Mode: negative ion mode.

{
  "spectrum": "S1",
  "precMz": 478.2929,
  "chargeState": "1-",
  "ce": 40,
  "ions": [[78.958, 26, "O3P-"], [121.015, 10], [137.947, 8], [152.995, 21, "C3H6O5P-"], [196.037, 8, "C5H11NO5P-"], [208.932, 8], [218.051, 78], [253.218, 15, "C16H29O2-"], [267.233, 38, "C17H31O2-"], [281.248, 100, "C18H33O2- loss of C5H12NO5P"]]
}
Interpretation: LPE 18:1, C23H46NO7P, [M-H]-; lysophosphatidylethanolamine by its class-specific fragments. Retention time: 597 s.

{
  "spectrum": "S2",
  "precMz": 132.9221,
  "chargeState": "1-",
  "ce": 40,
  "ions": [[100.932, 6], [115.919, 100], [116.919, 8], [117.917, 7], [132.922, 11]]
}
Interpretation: No annotation. Retention time: 624 s.

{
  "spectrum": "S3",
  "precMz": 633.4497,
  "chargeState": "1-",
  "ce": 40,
  "ions": [[78.958, 7, "O3P-"], [110.984, 5, "CH4O4P-"], [167.011, 3], [218.191, 5], [227.201, 100, "C14H27O2-"], [228.205, 3], [255.233, 33, "C16H31O2-"], [423.252, 4], [633.450, 13, "precursor"]]
}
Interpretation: The ion is C34H66O8P-. Likely class: Glycerophospholipids. Retention time: 627 s.

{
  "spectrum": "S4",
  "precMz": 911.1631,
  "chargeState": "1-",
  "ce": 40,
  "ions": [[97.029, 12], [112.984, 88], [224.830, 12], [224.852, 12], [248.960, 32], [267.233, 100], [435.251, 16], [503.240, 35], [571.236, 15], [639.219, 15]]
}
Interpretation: Unknown. Retention time: 608 s.

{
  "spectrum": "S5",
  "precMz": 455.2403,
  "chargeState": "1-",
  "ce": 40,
  "ions": [[78.958, 9, "O3P-"], [96.992, 8, "C4HO3-"], [112.984, 19], [152.995, 24, "C3H6O5P-"], [227.201, 100, "C14H27O2-"], [250.965, 12], [343.136, 8], [435.327, 8], [455.241, 45, "precursor"]]
}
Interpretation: The ion is C20H40O9P-. Likely class: Glycerophospholipids. Retention time: 599 s.

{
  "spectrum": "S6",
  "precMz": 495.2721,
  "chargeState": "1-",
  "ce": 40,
  "ions": [[55.030, 3], [78.958, 12, "O3P-"], [112.984, 6], [152.995, 21, "C3H6O5P-"], [217.806, 9], [222.960, 3], [267.233, 100, "C17H31O2-"], [290.949, 4], [463.245, 6, "C22H40O8P- loss of CH4O"], [495.273, 58, "precursor"]]
}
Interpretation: Level 3: LPG 17:1 | C23H45O9P | [M-H]-. Retention time: 616 s.

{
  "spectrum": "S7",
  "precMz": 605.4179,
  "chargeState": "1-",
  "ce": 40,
  "ions": [[78.958, 13, "O3P-"], [110.984, 4, "CH4O4P-"], [112.984, 9], [152.995, 12, "C3H6O5P-"], [217.828, 25], [227.175, 4], [227.201, 100, "C14H27O2-"], [228.205, 4], [561.307, 4], [605.418, 11, "precursor"]]
}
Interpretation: Likely formula C32H63O8P ([M-H]-, ion C32H62O8P-). Likely class: Glycerophospholipids. Retention time: 621 s.
Structure candidates for C32H63O8P [M-H]-, most likely first: CCCCCCCCCCCCCC(=O)OCC(COP(=O)(O)OC)OC(=O)CCCCCCCCCCCCC 0.30 | CCCCCCCCCCCCCC(=O)OCC(COP(=O)(O)CO)OC(=O)CCCCCCCCCCCCC 0.04 | CCCCCCCCCCCCCCC(=O)OC(COC(=O)CCCCCCCCCCCC)COP(=O)(O)OC 0.03 | CCCCCCCCCCCCCCCC(=O)OCC(COP(=O)(O)OC)OC(=O)CCCCCCCCCCC 0.03 | other 0.60

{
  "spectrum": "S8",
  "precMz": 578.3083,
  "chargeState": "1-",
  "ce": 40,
  "ions": [[78.958, 56, "O3P-"], [102.956, 10], [112.984, 5], [152.995, 100, "C3H6O5P-"], [267.233, 45, "C17H31O2-"], [268.236, 9], [282.253, 8], [464.279, 9, "C22H43NO7P- loss of C5H6O3"], [510.293, 9], [578.311, 60, "precursor"]]
}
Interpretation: [M-H]- of PS 21:1, C27H50NO10P. Retention time: 603 s.

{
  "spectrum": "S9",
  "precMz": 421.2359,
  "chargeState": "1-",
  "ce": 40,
  "ions": [[78.958, 17, "O3P-"], [110.984, 5, "CH4O4P-"], [152.995, 17, "C3H6O5P-"], [167.010, 7, "C4H8O5P-"], [185.021, 3], [253.217, 100, "C16H29O2- loss of C4H9O5P"], [254.221, 4], [421.236, 28, "precursor"]]
}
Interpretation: Likely formula C20H39O7P ([M-H]-, ion C20H38O7P-). Likely class: Glycerophospholipids. Retention time: 625 s.
Structure candidates for C20H39O7P [M-H]-, most likely first: CCCCCCC=CCCCCCCCC(=O)OCC(O)COP(=O)(O)OC (in silico) 0.17 | CCCCCCC=CCCCCCCCC(=O)OC(CO)COP(=O)(O)OC (in silico) 0.04 | other 0.79

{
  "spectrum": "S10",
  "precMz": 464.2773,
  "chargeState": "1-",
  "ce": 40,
  "ions": [[78.958, 11, "O3P-"], [140.010, 4], [196.037, 7, "C5H11NO5P-"], [267.233, 100, "C17H31O2- loss of C5H12NO5P"], [268.236, 4], [464.278, 40, "precursor"]]
}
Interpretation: Fragments are those of a lysophosphatidylethanolamine. Mass fits LPE 17:1, C22H44NO7P, as [M-H]-. Retention time: 612 s.

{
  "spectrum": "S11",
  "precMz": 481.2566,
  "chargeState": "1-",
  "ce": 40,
  "ions": [[78.958, 12, "O3P-"], [82.943, 4], [109.914, 3], [152.995, 17, "C3H6O5P-"], [218.803, 3], [253.217, 100, "C16H29O2-"], [255.234, 19, "C16H31O2-"], [377.320, 3], [481.259, 48, "precursor"]]
}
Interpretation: The ion is C22H42O9P-. Likely class: Glycerophospholipids. Retention time: 618 s.

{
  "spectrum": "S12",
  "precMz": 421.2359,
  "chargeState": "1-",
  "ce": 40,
  "ions": [[78.958, 30, "O3P-"], [110.984, 5, "CH4O4P-"], [152.995, 41, "C3H6O5P-"], [167.011, 6, "C4H8O5P-"], [185.020, 3], [217.871, 4], [253.217, 100, "C16H29O2- loss of C4H9O5P"], [254.221, 4], [421.236, 38, "precursor"]]
}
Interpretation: Likely formula C20H39O7P ([M-H]-, ion C20H38O7P-). Likely class: Glycerophospholipids. Retention time: 603 s.
Structure candidates for C20H39O7P [M-H]-, most likely first: CCCCCCC=CCCCCCCCC(=O)OCC(O)COP(=O)(O)OC (in silico) 0.17 | CCCCCCC=CCCCCCCCC(=O)OC(CO)COP(=O)(O)OC (in silico) 0.04 | other 0.79

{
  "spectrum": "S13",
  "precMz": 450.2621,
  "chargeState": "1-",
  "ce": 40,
  "ions": [[71.899, 2], [78.958, 13, "O3P-"], [110.975, 3], [140.011, 4], [196.038, 8], [218.133, 3], [218.155, 27, "C14H20NO-"], [253.217, 100, "C16H29O2- loss of C5H12NO5P"], [254.221, 3], [450.263, 37, "precursor"]]
}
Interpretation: Level 3: LPE 16:1 | C21H42NO7P | [M-H]-. Retention time: 611 s.

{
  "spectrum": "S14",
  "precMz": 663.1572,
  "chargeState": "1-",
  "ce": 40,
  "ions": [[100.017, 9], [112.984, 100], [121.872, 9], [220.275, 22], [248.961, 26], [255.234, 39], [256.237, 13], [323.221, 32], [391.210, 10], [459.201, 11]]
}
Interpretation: Unassigned. Retention time: 627 s.

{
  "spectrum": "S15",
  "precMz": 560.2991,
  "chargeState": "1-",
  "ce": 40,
  "ions": [[78.958, 37, "O3P-"], [152.995, 43, "C3H6O5P-"], [217.895, 28], [217.932, 18], [218.743, 9], [256.236, 16], [267.233, 100, "C17H31O2-"], [292.060, 16], [295.265, 11, "C19H35O2-"], [560.300, 70, "precursor"]]
}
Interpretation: The ion is C27H47NO9P-. Retention time: 624 s.

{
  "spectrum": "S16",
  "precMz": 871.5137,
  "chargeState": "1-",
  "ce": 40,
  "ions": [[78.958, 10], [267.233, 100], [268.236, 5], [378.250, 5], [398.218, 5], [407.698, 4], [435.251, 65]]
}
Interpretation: No annotation. Retention time: 611 s.

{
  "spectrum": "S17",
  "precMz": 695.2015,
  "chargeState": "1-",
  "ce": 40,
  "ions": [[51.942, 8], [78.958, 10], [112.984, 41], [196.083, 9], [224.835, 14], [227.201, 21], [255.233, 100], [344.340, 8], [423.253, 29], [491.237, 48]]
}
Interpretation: No confident match or formula. Retention time: 621 s.

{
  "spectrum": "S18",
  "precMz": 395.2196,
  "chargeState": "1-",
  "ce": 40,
  "ions": [[78.958, 6, "O3P-"], [102.948, 2], [110.984, 5, "CH4O4P-"], [146.938, 3], [167.011, 5, "C4H8O5P-"], [190.928, 3], [219.078, 4, "C9H16O4P- loss of C9H20O3"], [227.201, 100, "C14H27O2- loss of C4H9O5P"], [228.205, 3], [395.220, 21, "precursor"]]
}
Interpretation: Likely formula C18H37O7P ([M-H]-, ion C18H36O7P-). Likely class: Glycerophospholipids. Retention time: 608 s.
Structure candidates for C18H37O7P [M-H]-, most likely first: CCCCCCCCCCCCCC(=O)OCC(O)COP(=O)(O)OC (in silico) 0.14 | (2-methoxy-3-phosphonooxypropyl) tetradecanoate, CCCCCCCCCCCCCC(=O)OCC(COP(=O)(O)O)OC 0.05 | CCCCCCCCCCCCCC(=O)OC(CO)COP(=O)(O)OC (in silico) 0.04 | other 0.77

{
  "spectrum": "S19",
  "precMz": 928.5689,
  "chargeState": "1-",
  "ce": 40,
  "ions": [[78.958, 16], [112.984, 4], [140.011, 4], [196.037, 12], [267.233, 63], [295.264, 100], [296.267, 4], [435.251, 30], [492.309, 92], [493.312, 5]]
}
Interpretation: Unknown. Retention time: 606 s.

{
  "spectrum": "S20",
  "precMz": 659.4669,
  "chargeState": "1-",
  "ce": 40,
  "ions": [[78.958, 23, "O3P-"], [103.134, 10], [112.984, 13], [152.994, 16, "C3H6O5P-"], [253.217, 100, "C16H29O2-"], [255.233, 33, "C16H31O2-"], [267.233, 13, "C17H31O2-"], [323.015, 9], [579.355, 13], [579.460, 11]]
}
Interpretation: [M-H]- of PA 16:0_17:1, C36H69O8P (rule-based lipid annotation). Retention time: 598 s.

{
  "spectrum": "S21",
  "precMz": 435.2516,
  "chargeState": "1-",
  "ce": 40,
  "ions": [[78.958, 9, "O3P-"], [110.984, 7, "CH4O4P-"], [167.010, 8, "C4H8O5P-"], [185.021, 3], [267.233, 100, "C17H31O2- loss of C4H9O5P"], [268.236, 4], [435.251, 32, "precursor"]]
}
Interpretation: [M-H]- of LPA 18:1, C21H41O7P. Retention time: 621 s.

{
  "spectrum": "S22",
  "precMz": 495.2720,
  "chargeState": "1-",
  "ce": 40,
  "ions": [[78.958, 11, "O3P-"], [112.984, 7], [152.995, 16, "C3H6O5P-"], [167.011, 4], [222.960, 4], [227.032, 3], [267.233, 100, "C17H31O2-"], [290.947, 5], [435.251, 8, "C21H40O7P- loss of C2H4O2"], [495.274, 51, "precursor"]]
}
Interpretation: [M-H]- of LPG 17:1, C23H45O9P (rule-based lipid annotation). Retention time: 626 s.

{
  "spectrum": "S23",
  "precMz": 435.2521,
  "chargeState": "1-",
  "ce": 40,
  "ions": [[78.958, 3], [110.984, 3], [185.021, 3], [267.233, 100, "C17H31O2- loss of C4H9O5P"], [268.236, 5], [435.252, 16, "precursor"]]
}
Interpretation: [M-H]- of LPA 18:1, C21H41O7P. Retention time: 600 s.

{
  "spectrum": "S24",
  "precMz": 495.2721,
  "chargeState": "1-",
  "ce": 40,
  "ions": [[55.030, 2], [78.958, 14, "O3P-"], [152.995, 25, "C3H6O5P-"], [218.264, 2], [227.032, 3], [267.233, 100, "C17H31O2-"], [268.235, 3], [495.272, 59, "precursor"]]
}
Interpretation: [M-H]- of LPG 17:1, C23H45O9P (rule-based lipid annotation). The chain is known only by its carbons and double bonds. Retention time: 605 s.

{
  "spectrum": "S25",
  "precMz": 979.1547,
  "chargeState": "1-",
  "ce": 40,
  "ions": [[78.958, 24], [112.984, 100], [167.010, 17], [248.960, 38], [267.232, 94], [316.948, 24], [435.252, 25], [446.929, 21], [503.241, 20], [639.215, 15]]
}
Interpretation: No annotation. Retention time: 623 s.

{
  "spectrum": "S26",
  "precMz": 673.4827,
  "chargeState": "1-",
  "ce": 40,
  "ions": [[78.958, 19, "O3P-"], [109.062, 6], [112.984, 7], [232.284, 7], [248.961, 8], [255.233, 42, "C16H31O2-"], [267.233, 100, "C17H31O2-"], [483.766, 7], [490.441, 8], [673.486, 20, "precursor"]]
}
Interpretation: Likely formula C37H71O8P ([M-H]-, ion C37H70O8P-). Likely class: Glycerophospholipids. Retention time: 604 s.
Structure candidates for C37H71O8P [M-H]-, most likely first: CCCCCCCC=CCCCCCCCC(=O)OC(COC(=O)CCCCCCCCCCCCCCC)COP(=O)(O)OC 0.16 | other 0.84

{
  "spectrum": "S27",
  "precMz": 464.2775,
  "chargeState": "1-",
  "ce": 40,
  "ions": [[78.958, 11, "O3P-"], [140.011, 3], [196.037, 7, "C5H11NO5P-"], [214.048, 2], [267.233, 100, "C17H31O2- loss of C5H12NO5P"], [268.236, 3], [464.278, 35, "precursor"]]
}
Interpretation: Fragments are those of a lysophosphatidylethanolamine. Mass fits LPE 17:1, C22H44NO7P, as [M-H]-. The chain is known only by its carbons and double bonds. Retention time: 601 s.

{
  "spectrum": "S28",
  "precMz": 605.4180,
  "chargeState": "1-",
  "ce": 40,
  "ions": [[78.958, 22, "O3P-"], [112.984, 9], [152.995, 23, "C3H6O5P-"], [217.823, 42], [227.201, 100, "C14H27O2-"], [228.206, 4], [267.234, 5, "C17H31O2-"], [268.238, 7], [561.300, 7], [605.417, 10, "precursor"]]
}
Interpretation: Likely formula C32H63O8P ([M-H]-, ion C32H62O8P-). Likely class: Glycerophospholipids. Retention time: 610 s.
Structure candidates for C32H63O8P [M-H]-, most likely first: CCCCCCCCCCCCCC(=O)OCC(COP(=O)(O)OC)OC(=O)CCCCCCCCCCCCC 0.30 | CCCCCCCCCCCCCC(=O)OCC(COP(=O)(O)CO)OC(=O)CCCCCCCCCCCCC 0.04 | CCCCCCCCCCCCCCC(=O)OC(COC(=O)CCCCCCCCCCCC)COP(=O)(O)OC 0.03 | CCCCCCCCCCCCCCCC(=O)OCC(COP(=O)(O)OC)OC(=O)CCCCCCCCCCC 0.03 | other 0.60

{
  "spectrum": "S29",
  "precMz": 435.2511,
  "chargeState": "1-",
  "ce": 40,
  "ions": [[78.958, 3], [110.984, 2], [185.021, 3], [219.086, 3], [267.233, 100, "C17H31O2- loss of C4H9O5P"], [268.236, 5], [435.254, 15, "precursor"]]
}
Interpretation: [M-H]- of LPA 18:1, C21H41O7P. Retention time: 597 s.

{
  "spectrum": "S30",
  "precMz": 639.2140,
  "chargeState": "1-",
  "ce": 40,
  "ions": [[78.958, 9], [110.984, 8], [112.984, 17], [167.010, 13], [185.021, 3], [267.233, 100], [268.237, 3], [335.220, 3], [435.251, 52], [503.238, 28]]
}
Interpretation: Unassigned. Retention time: 623 s.

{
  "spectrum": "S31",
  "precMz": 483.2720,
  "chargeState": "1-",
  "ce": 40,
  "ions": [[78.958, 16, "O3P-"], [152.995, 29, "C3H6O5P-"], [227.032, 4], [255.233, 100, "C16H31O2-"], [256.235, 3], [483.272, 65, "precursor"]]
}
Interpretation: Fragments are those of a lysophosphatidylglycerol. Mass fits LPG 16:0, C22H45O9P, as [M-H]-. Retention time: 607 s.

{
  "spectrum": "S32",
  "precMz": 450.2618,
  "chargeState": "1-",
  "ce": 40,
  "ions": [[78.958, 11, "O3P-"], [104.981, 3], [140.010, 5, "C2H7NO4P-"], [196.037, 6, "C5H11NO5P-"], [218.747, 18], [253.186, 3], [253.217, 100, "C16H29O2- loss of C5H12NO5P"], [254.221, 3], [446.053, 3], [450.263, 32, "precursor"]]
}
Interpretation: LPE 16:1, C21H42NO7P, [M-H]-; lysophosphatidylethanolamine by its class-specific fragments. Retention time: 621 s.

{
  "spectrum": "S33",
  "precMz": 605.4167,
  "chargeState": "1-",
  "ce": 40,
  "ions": [[78.958, 31, "O3P-"], [112.984, 8], [152.995, 30, "C3H6O5P-"], [217.765, 6], [227.201, 100, "C14H27O2-"], [228.206, 6], [267.233, 7, "C17H31O2-"], [268.236, 9], [561.304, 11], [605.419, 9, "precursor"]]
}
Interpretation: Likely formula C32H63O8P ([M-H]-, ion C32H62O8P-). Likely class: Glycerophospholipids. Retention time: 607 s.
Structure candidates for C32H63O8P [M-H]-, most likely first: CCCCCCCCCCCCCC(=O)OCC(COP(=O)(O)OC)OC(=O)CCCCCCCCCCCCC 0.30 | CCCCCCCCCCCCCC(=O)OCC(COP(=O)(O)CO)OC(=O)CCCCCCCCCCCCC 0.04 | CCCCCCCCCCCCCCC(=O)OC(COC(=O)CCCCCCCCCCCC)COP(=O)(O)OC 0.03 | CCCCCCCCCCCCCCCC(=O)OCC(COP(=O)(O)OC)OC(=O)CCCCCCCCCCC 0.03 | other 0.60

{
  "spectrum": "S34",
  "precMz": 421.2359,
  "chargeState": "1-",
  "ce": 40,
  "ions": [[78.958, 17, "O3P-"], [110.984, 5, "CH4O4P-"], [152.995, 20, "C3H6O5P-"], [167.010, 6, "C4H8O5P-"], [185.021, 2], [217.884, 2], [253.217, 100, "C16H29O2- loss of C4H9O5P"], [254.220, 4], [421.236, 28, "precursor"]]
}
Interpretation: Likely formula C20H39O7P ([M-H]-, ion C20H38O7P-). Likely class: Glycerophospholipids. Retention time: 614 s.
Structure candidates for C20H39O7P [M-H]-, most likely first: CCCCCCC=CCCCCCCCC(=O)OCC(O)COP(=O)(O)OC (in silico) 0.17 | CCCCCCC=CCCCCCCCC(=O)OC(CO)COP(=O)(O)OC (in silico) 0.04 | other 0.79

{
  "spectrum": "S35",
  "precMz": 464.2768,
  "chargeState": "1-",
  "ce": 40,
  "ions": [[78.958, 11, "O3P-"], [140.010, 3], [196.037, 5, "C5H11NO5P-"], [214.048, 3], [267.233, 100, "C17H31O2- loss of C5H12NO5P"], [268.237, 4], [464.277, 36, "precursor"]]
}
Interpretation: lysophosphatidylethanolamine; LPE 17:1; C22H44NO7P; [M-H]-. Retention time: 623 s.

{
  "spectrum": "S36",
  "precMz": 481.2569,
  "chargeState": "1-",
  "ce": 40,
  "ions": [[78.958, 10, "O3P-"], [87.036, 3], [90.986, 3], [104.906, 3], [152.995, 18, "C3H6O5P-"], [218.938, 13], [218.965, 8], [253.217, 100, "C16H29O2-"], [270.292, 3], [481.256, 51, "precursor"]]
}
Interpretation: The ion is C22H42O9P-. Likely class: Glycerophospholipids. Retention time: 607 s.

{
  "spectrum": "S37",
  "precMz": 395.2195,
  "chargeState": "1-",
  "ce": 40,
  "ions": [[78.958, 8, "O3P-"], [102.947, 9], [110.984, 5, "CH4O4P-"], [146.938, 9], [167.011, 5, "C4H8O5P-"], [190.927, 8], [227.201, 100, "C14H27O2- loss of C4H9O5P"], [228.204, 2], [395.220, 20, "precursor"]]
}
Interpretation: Likely formula C18H37O7P ([M-H]-, ion C18H36O7P-). Likely class: Glycerophospholipids. Retention time: 629 s.
Structure candidates for C18H37O7P [M-H]-, most likely first: CCCCCCCCCCCCCC(=O)OCC(O)COP(=O)(O)OC (in silico) 0.14 | (2-methoxy-3-phosphonooxypropyl) tetradecanoate, CCCCCCCCCCCCCC(=O)OCC(COP(=O)(O)O)OC 0.05 | CCCCCCCCCCCCCC(=O)OC(CO)COP(=O)(O)OC (in silico) 0.04 | other 0.77

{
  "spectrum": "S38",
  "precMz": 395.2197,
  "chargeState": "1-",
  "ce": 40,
  "ions": [[78.958, 7, "O3P-"], [110.984, 4, "CH4O4P-"], [167.011, 5, "C4H8O5P-"], [185.021, 3], [190.928, 2], [221.186, 2], [227.201, 100, "C14H27O2- loss of C4H9O5P"], [228.204, 3], [395.219, 22, "precursor"]]
}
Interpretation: Likely formula C18H37O7P ([M-H]-, ion C18H36O7P-). Likely class: Glycerophospholipids. Retention time: 597 s.
Structure candidates for C18H37O7P [M-H]-, most likely first: CCCCCCCCCCCCCC(=O)OCC(O)COP(=O)(O)OC (in silico) 0.14 | (2-methoxy-3-phosphonooxypropyl) tetradecanoate, CCCCCCCCCCCCCC(=O)OCC(COP(=O)(O)O)OC 0.05 | CCCCCCCCCCCCCC(=O)OC(CO)COP(=O)(O)OC (in silico) 0.04 | other 0.77

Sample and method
Sample origin: Edwardsiella tarda
Instrument: Agilent 6470A
This injection: time: 5 h; strain: ATCC 15947; material: Bacterial cells; treatment: exogenous L-arginine; medium: M9 minimal medium; chromatography: Normal phase; Agilent ZORBAX Eclipse Plus C18 (100 x 2.1 mm, 3.5 µm)
Data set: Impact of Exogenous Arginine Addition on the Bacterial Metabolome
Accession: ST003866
